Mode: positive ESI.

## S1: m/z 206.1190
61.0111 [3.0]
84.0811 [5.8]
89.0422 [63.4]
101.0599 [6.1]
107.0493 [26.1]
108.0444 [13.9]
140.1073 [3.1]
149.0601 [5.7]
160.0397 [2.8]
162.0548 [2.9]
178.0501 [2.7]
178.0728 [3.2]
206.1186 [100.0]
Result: Unassigned. RT = 0.6 min

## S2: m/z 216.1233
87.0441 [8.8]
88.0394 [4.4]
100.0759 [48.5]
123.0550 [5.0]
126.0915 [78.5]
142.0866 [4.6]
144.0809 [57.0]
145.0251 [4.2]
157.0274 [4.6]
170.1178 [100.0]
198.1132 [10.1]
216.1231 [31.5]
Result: Likely formula C10H17NO4 ([M+H]+, ion C10H18NO4+). RT = 1.7 min.
Chance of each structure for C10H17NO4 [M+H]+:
- CC(C)C(C(=O)O)N1CCCC1C(=O)O 0.39
- 3-methyl-2-(4-oxopentanoylamino)butanoic acid, CC(=O)CCC(=O)NC(C(=O)O)C(C)C 0.06
- CCCC(=O)NC(CCC(C)=O)C(=O)O (in silico) 0.03
- not listed 0.52
Assigned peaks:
- 216.1231 C10H18NO4+ (precursor)
- 198.1132 C10H16NO3+
- 170.1178 C9H16NO2+
- 144.0809 C10H10N+
- 142.0866 C7H12NO2+
- 126.0915 C7H12NO+
- 100.0759 C5H10NO+
- 88.0394 C3H6NO2+
- 87.0441 C4H7O2+

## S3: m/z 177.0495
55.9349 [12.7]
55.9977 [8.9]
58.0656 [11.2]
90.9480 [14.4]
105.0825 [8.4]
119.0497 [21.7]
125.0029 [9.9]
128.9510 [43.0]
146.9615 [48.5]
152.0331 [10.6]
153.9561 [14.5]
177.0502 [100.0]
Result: Unknown. RT = 2.0 min

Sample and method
Source: Rattus norvegicus
Acquired on: Q Exactive
Preparation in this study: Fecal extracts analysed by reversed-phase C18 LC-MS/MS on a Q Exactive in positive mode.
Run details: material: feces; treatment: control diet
Dataset: ONR Primary - Rat - fecal
